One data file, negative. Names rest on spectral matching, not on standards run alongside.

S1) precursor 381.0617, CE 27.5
**Very strong (over 70%)** 381.062 [precursor]
**Strong (30 to 70%)** 279.030; 307.025
**Medium (10 to 30%)** 163.004; 251.035; 321.040; 322.049 [C18H10O6-•]; 323.020; 351.015; 366.038 [C19H10O8-•]
Identity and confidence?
Ion formula C20H13O8-; adduct and structure open. (p = 0.96).

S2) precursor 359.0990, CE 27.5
**Very strong (over 70%)** 138.032 [C7H6O3-•]; 197.046 [C9H9O5-]
**Strong (30 to 70%)** 123.009; 182.022 [C8H6O5-•]
**Medium (10 to 30%)** 153.056 [C8H9O3-]; 166.998
**Weak (up to 10%)** 59.014 [C2H3O2-]; 71.014 [C3H3O2-]; 89.024 [C3H5O3-]; 95.014 [C5H3O2-]
Which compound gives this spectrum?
C15H19O10-; most likely C15H20O10 as [M-H]-. No structure assigned. Class: Tannins. (p = 0.99).

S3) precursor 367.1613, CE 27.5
**Very strong (over 70%)** 235.119 [C10H19O6-]; 367.161 [precursor]
**Strong (30 to 70%)** 59.014 [C2H3O2-]; 71.014 [C3H3O2-]; 85.030 [C4H5O2-]; 101.024 [C4H5O3-]
**Medium (10 to 30%)** 73.029 [C3H5O2-]; 83.014 [C4H3O2-]; 113.025 [C5H5O3-]; 161.046 [C6H9O5-]
Best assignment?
C15H27O10-; most likely C15H28O10 as [M-H]-. No structure assigned. (p = 0.99).

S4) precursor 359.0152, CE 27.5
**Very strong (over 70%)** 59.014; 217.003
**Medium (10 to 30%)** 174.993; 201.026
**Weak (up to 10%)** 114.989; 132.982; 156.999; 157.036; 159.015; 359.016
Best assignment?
Unassigned.

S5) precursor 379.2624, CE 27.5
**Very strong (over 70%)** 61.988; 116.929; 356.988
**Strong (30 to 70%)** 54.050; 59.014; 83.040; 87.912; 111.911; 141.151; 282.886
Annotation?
Not annotated.

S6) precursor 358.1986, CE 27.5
**Very strong (over 70%)** 128.035 [C5H6NO3-]; 358.199 [precursor]
**Strong (30 to 70%)** 102.056 [C4H8NO2-]; 123.009; 138.032 [C7H6O3-•]; 182.022 [C8H6O5-•]; 197.046 [C9H9O5-]; 229.156 [C11H21N2O3-]
**Medium (10 to 30%)** 146.046 [C5H8NO4-]; 211.145 [C11H19N2O2-]
Identity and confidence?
C16H28N3O6-; most likely C16H29N3O6 as [M-H]-. No structure assigned. (p = 1.00).

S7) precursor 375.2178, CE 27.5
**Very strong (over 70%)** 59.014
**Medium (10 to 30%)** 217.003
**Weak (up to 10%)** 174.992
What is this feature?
Unassigned.

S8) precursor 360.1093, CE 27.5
**Very strong (over 70%)** 360.110 [precursor]
**Strong (30 to 70%)** 237.092 [C16H13O2-]; 253.087 [C16H13O3-]; 314.104 [C17H16NO5- (loss of CH2O2)]
**Medium (10 to 30%)** 207.082 [C15H11O-]; 219.082 [C16H11O-]; 225.092 [C15H13O2-]; 281.082 [C17H13O4- (loss of CH5NO3)]; 342.099 [C18H16NO6- (loss of H2O)]
**Weak (up to 10%)** 272.069 [C15H12O5-•]
What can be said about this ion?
Ion formula C18H18NO7-; adduct and structure open. (p = 0.96).

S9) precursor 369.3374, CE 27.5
**Very strong (over 70%)** 323.332 [C22H43O- (loss of CH2O2)]; 369.337 [precursor]
**Weak (up to 10%)** 61.988; 73.022; 112.994; 210.863; 321.317 [C22H41O- (loss of CH4O2)]
Annotation?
Ion formula C23H45O3-; adduct and structure open. Class: Fatty Acyls. (p = 0.99).

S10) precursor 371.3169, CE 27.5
**Very strong (over 70%)** 371.317 [precursor]
**Strong (30 to 70%)** 72.993 [C2HO3-]
**Medium (10 to 30%)** 75.009 [C2H3O3-]
**Weak (up to 10%)** 77.888; 136.967; 334.393
Identity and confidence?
C22H43O4-; most likely C22H44O4 as [M-H]-. No structure assigned. (p = 0.98).
Candidates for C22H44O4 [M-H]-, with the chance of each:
  2,3-dihydroxydocosanoic acid, CCCCCCCCCCCCCCCCCCCC(O)C(O)C(=O)O, p=36%
  2-(2-hydroxyicosoxy)acetic acid, CCCCCCCCCCCCCCCCCCC(O)COCC(=O)O, p=4%
  other, p=60%

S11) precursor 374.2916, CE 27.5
**Very strong (over 70%)** 59.014 [C2H3O2-]
**Weak (up to 10%)** 61.988; 174.993; 217.003; 314.184
Annotation?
Ion formula C20H40NO5-; adduct and structure open. (p = 0.98).

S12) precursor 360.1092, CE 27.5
**Very strong (over 70%)** 342.099 [C18H16NO6- (loss of H2O)]; 360.110 [precursor]
**Strong (30 to 70%)** 237.092 [C16H13O2-]
**Medium (10 to 30%)** 72.993 [C2HO3-]; 219.082 [C16H11O-]; 252.103 [C16H14NO2-]; 263.072 [C17H11O3- (loss of CH7NO4)]; 281.082 [C17H13O4- (loss of CH5NO3)]; 314.104; 324.088 [C18H14NO5- (loss of 2 H2O)]
What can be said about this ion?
Ion formula C18H18NO7-; adduct and structure open. (p = 0.96).

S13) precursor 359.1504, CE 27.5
**Very strong (over 70%)** 311.093 [C18H15O5- (loss of C2H8O)]; 329.140 [C19H21O5- (loss of CH2O)]
**Strong (30 to 70%)** 180.079 [C10H12O3-•]; 223.098 [C12H15O4-]; 269.082 [C16H13O4- (loss of C4H10O2)]; 283.098 [C17H15O4- (loss of C3H8O2)]; 299.093 [C17H15O5- (loss of C3H8O)]; 314.117 [C18H18O5-•]; 326.116 [C19H18O5-•]; 341.140 [C20H21O5- (loss of H2O)]
Identity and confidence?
C20H23O6-; most likely C20H24O6 as [M-H]-. No structure assigned. (p = 1.00).
Candidates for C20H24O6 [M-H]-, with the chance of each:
  Dihydrodehydrodiconiferyl alcohol, COc1cc(C2Oc3c(OC)cc(CCCO)cc3C2CO)ccc1O, p=25%
  4-O-Methylcedrusin, COc1ccc(C2Oc3c(O)cc(CCCO)cc3C2CO)cc1OC, p=5%
  other, p=70%

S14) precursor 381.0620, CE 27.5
**Very strong (over 70%)** 163.004
**Strong (30 to 70%)** 190.999; 381.062 [precursor]
**Medium (10 to 30%)** 206.022 [C10H6O5-•]; 366.038 [C19H10O8-•]
**Weak (up to 10%)** 59.014 [C2H3O2-]; 135.009; 176.011; 217.003; 279.030
Annotation?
C20H13O8-; most likely C20H14O8 as [M-H]-. No structure assigned. (p = 1.00).
Candidates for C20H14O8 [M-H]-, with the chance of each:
  COc1cc2cc(Oc3cc4oc(=O)ccc4cc3OC)c(=O)oc2cc1O, p=30%
  COc1cc(C=C2Oc3c(c(OC)cc4ccc(=O)oc34)OC2=O)ccc1O, p=3%
  other, p=67%

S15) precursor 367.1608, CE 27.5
**Very strong (over 70%)** 235.119 [C10H19O6-]; 367.161 [precursor]
**Strong (30 to 70%)** 59.014 [C2H3O2-]; 71.014 [C3H3O2-]; 85.029 [C4H5O2-]; 101.024 [C4H5O3-]
**Medium (10 to 30%)** 73.029 [C3H5O2-]; 83.014 [C4H3O2-]; 113.024 [C5H5O3-]; 161.045 [C6H9O5-]
What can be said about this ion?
Ion formula C15H27O10-; adduct and structure open. (p = 1.00).

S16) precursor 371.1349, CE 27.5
**Very strong (over 70%)** 59.014 [C2H3O2-]; 371.135 [precursor]
**Strong (30 to 70%)** 71.014 [C3H3O2-]; 89.024 [C3H5O3-]
**Medium (10 to 30%)** 85.029 [C4H5O2-]; 101.024 [C4H5O3-]; 113.024 [C5H5O3-]; 119.035 [C4H7O4-]; 120.996
**Weak (up to 10%)** 130.087
Best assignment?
C17H23O9-; most likely C17H24O9 as [M-H]-. No structure assigned. (p = 0.99).

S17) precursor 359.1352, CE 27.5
**Very strong (over 70%)** 133.102 [C10H13-]; 153.092 [C9H13O2-]
**Strong (30 to 70%)** 59.014 [C2H3O2-]; 71.014 [C3H3O2-]; 85.030 [C4H5O2-]; 113.024 [C5H5O3-]; 197.082 [C10H13O4-]
**Medium (10 to 30%)** 89.024 [C3H5O3-]; 101.024 [C4H5O3-]; 195.102 [C11H15O3-]
What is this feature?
C16H23O9-; most likely C16H24O9 as [M-H]-. No structure assigned. (p = 0.95).

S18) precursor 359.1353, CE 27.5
**Very strong (over 70%)** 153.092 [C9H13O2-]
**Strong (30 to 70%)** 59.014 [C2H3O2-]; 197.082 [C10H13O4-]
**Medium (10 to 30%)** 71.014 [C3H3O2-]; 85.030 [C4H5O2-]; 133.102 [C10H13-]; 177.092 [C11H13O2-]; 195.103 [C11H15O3-]; 239.093 [C12H15O5-]; 299.114 [C14H19O7- (loss of C2H4O2)]
Best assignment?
Ion formula C16H23O9-; adduct and structure open. (p = 1.00).

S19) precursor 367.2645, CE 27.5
**Very strong (over 70%)** 149.097 [C10H13O-]; 205.160 [C14H21O-]; 367.265 [precursor]
**Weak (up to 10%)** 133.066
Annotation?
C25H35O2-; most likely C25H36O2 as [M-H]-. No structure assigned. Class: Benzene and substituted derivatives. (p = 1.00).
Candidates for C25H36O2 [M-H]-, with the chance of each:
  CC(C)(C)CC(C)(C)c1ccc(O)c(Cc2cc(C(C)(C)C)ccc2O)c1 (in silico), p=18%
  CC(C)(C)c1cc(Cc2cccc(C(C)(C)C)c2O)c(O)c(C(C)(C)C)c1, p=4%
  CC(C)(C)c1ccc(O)c(Cc2cc(C(C)(C)C)cc(C(C)(C)C)c2O)c1 (in silico), p=3%
  other, p=75%

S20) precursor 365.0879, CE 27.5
**Very strong (over 70%)** 202.028 [C11H6O4-•]
**Strong (30 to 70%)** 365.088 [precursor]
**Medium (10 to 30%)** 158.037 [C10H6O2-•]
**Weak (up to 10%)** 59.014; 159.045 [C10H7O2-]; 171.046 [C11H7O2-]; 203.034 [C11H7O4-]
Which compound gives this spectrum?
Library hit: 1-hydroxy-4-[(2S,3R,4S,5S,6R)-3,4,5-trihydroxy-6-(hydroxymethyl)oxan-2-yl]oxynaphthalene-2-carboxylic acid; C17H18O9; [M-H]-; O1C(CO)C(O)C(O)C(O)C1Oc1cc(C(=O)O)c(O)c2ccccc12. A positional isomer or stereoisomer could give the same spectrum. Class: Organic oxygen compounds > Organooxygen compounds. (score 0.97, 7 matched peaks).

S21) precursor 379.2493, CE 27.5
**Very strong (over 70%)** 59.014 [C2H3O2-]
**Weak (up to 10%)** 61.988
What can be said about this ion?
Ion formula C22H35O5-; adduct and structure open. (p = 0.93).

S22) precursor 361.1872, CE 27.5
**Very strong (over 70%)** 361.187 [precursor]
**Medium (10 to 30%)** 59.014 [C2H3O2-]; 71.014 [C3H3O2-]; 199.134 [C11H19O3-]
**Weak (up to 10%)** 73.029 [C3H5O2-]; 85.029 [C4H5O2-]; 89.024 [C3H5O3-]; 101.024 [C4H5O3-]; 113.024 [C5H5O3-]; 343.176 [C17H27O7- (loss of H2O)]
Annotation?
C17H29O8-; most likely C17H30O8 as [M-H]-. No structure assigned. (p = 0.99).

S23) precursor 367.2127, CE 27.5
**Very strong (over 70%)** 367.213 [precursor]
**Strong (30 to 70%)** 305.212 [C19H29O3- (loss of CH2O3)]
**Medium (10 to 30%)** 289.181 [C18H25O3- (loss of C2H6O3)]; 323.223 [C19H31O4- (loss of CO2)]
**Weak (up to 10%)** 61.988; 73.030 [C3H5O2-]; 83.050 [C5H7O-]; 213.128; 271.170 [C18H23O2- (loss of C2H8O4)]; 349.202 [C20H29O5- (loss of H2O)]
What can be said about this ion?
C20H31O6-; most likely C20H32O6 as [M-H]-. No structure assigned. (p = 0.96).

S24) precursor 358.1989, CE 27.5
**Very strong (over 70%)** 130.087 [C6H12NO2-]; 323.162 [C16H23N2O5- (loss of H2O + NH3)]
**Strong (30 to 70%)** 138.092 [C8H12NO-]; 166.087 [C9H12NO2-]; 340.188 [C16H26N3O5- (loss of H2O)]
**Medium (10 to 30%)** 59.014 [C2H3O2-]; 98.025 [C4H4NO2-]; 133.102 [C10H13-]; 153.092 [C9H13O2-]; 358.198 [precursor]
Annotation?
C16H28N3O6-; most likely C16H29N3O6 as [M-H]-. No structure assigned. Class: Polypeptides. (p = 0.96).
Candidates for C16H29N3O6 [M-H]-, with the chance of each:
  Asp-Ile-Leu, CCC(C)C(NC(=O)C(N)CC(=O)O)C(=O)NC(CC(C)C)C(=O)O, p=8%
  Asp-Ile-Ile, CCC(C)C(NC(=O)C(NC(=O)C(N)CC(=O)O)C(C)CC)C(=O)O, p=6%
  Asp-Leu-Ile, CCC(C)C(NC(=O)C(CC(C)C)NC(=O)C(N)CC(=O)O)C(=O)O, p=6%
  other, p=80%

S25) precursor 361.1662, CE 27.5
**Very strong (over 70%)** 361.168 [precursor]
**Strong (30 to 70%)** 121.030 [C7H5O2- (piece *c1ccc(O)c(OC)c1)]; 122.037 [C7H6O2-•]; 165.056 [C9H9O3-]
**Medium (10 to 30%)** 59.014; 109.030 [C6H5O2-]; 147.045 [C9H7O2-]; 179.072 [C10H11O3- (piece *C(CO)Cc1ccc(O)c(OC)c1)]; 346.143 [C19H22O6-•]
**Weak (up to 10%)** 71.014
What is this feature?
[M-H]- of Secoisolariciresinol (C20H26O6); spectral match. c1cc(O)c(OC)cc1CC(CO)C(CO)Cc1ccc(O)c(OC)c1.

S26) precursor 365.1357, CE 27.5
**Very strong (over 70%)** 203.083 [C11H11N2O2-]
**Strong (30 to 70%)** 116.051 [C8H6N-]
**Medium (10 to 30%)** 74.025 [C2H4NO2-]; 142.066 [C10H8N-]
**Weak (up to 10%)** 72.009 [C2H2NO2-]; 101.024 [C4H5O3-]; 159.093 [C10H11N2-]; 186.056
What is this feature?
C17H21N2O7-; most likely C17H22N2O7 as [M-H]-. No structure assigned. Class: Carboxylic acids and derivatives. (p = 0.94).
Candidates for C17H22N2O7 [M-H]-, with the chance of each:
  1-beta-D-Glucopyranosyl-L-tryptophan, NC(Cc1cn(C2OC(CO)C(O)C(O)C2O)c2ccccc12)C(=O)O, p=7%
  N-(1-Deoxy-1-fructosyl)tryptophan, O=C(O)C(Cc1c[nH]c2ccccc12)NCC1(O)OC(CO)C(O)C1O, p=5%
  NC(Cc1c[nH]c2ccccc12)C(=O)OCC1OC(O)C(O)C(O)C1O, p=5%
  NC(Cc1c[nH]c2ccccc12)C(=O)OCC1OC(O)(CO)C(O)C1O, p=3%
  NC(Cc1c[nH]c2ccccc12)C(=O)OC1C(O)OC(CO)C(O)C1O, p=3%
  other, p=77%

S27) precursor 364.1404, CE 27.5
**Very strong (over 70%)** 61.988
**Medium (10 to 30%)** 301.145
**Weak (up to 10%)** 59.014 [C2H3O2-]; 268.110
Best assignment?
Precursor ion composition C18H22NO7-; no structure assigned.

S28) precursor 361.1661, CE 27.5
**Very strong (over 70%)** 361.166 [precursor]
**Strong (30 to 70%)** 71.050 [C4H7O-]; 289.182 [C18H25O3- (loss of C2O3)]; 317.176 [C19H25O4- (loss of CO2)]
**Medium (10 to 30%)** 59.014 [C2H3O2-]; 83.050 [C5H7O-]
**Weak (up to 10%)** 61.988; 243.176 [C17H23O-]; 245.191 [C17H25O-]; 273.186 [C18H25O2- (loss of C2O4)]
Annotation?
Ion formula C20H25O6-; adduct and structure open. (p = 0.99).

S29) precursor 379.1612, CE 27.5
**Very strong (over 70%)** 57.035 [C3H5O-]; 59.014 [C2H3O2-]
**Strong (30 to 70%)** 99.045 [C5H7O2-]; 101.024 [C4H5O3-]; 235.119 [C10H19O6-]
**Medium (10 to 30%)** 71.014 [C3H3O2-]; 85.029 [C4H5O2-]; 113.025 [C5H5O3-]; 125.024 [C6H5O3-]
**Weak (up to 10%)** 73.030 [C3H5O2-]
Annotation?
Ion formula C16H27O10-; adduct and structure open. (p = 1.00).

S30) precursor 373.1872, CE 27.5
**Very strong (over 70%)** 59.014 [C2H3O2-]
**Strong (30 to 70%)** 71.014 [C3H3O2-]; 89.024 [C3H5O3-]; 373.187 [precursor]
**Medium (10 to 30%)** 85.029 [C4H5O2-]; 101.024 [C4H5O3-]; 113.024 [C5H5O3-]; 119.035 [C4H7O4-]
**Weak (up to 10%)** 149.060; 313.108
What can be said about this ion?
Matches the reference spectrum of 2-[2-[(Z)-pent-2-enyl]-3-[3,4,5-trihydroxy-6-(hydroxymethyl)oxan-2-yl]oxycyclopentyl]acetic acid. Formula C18H30O8, ion [M-H]-, structure CCC=CCC1C(CC(=O)O)CCC1OC1OC(CO)C(O)C(O)C1O. A positional isomer or stereoisomer could give the same spectrum. Class: Lipids and lipid-like molecules > Fatty Acyls.

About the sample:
Source given for the study: Manihot esculenta
Acquired on: Q Exactive
Project: Reference metabolome of Manihot esculenta, several tissues, redundant spectra removed
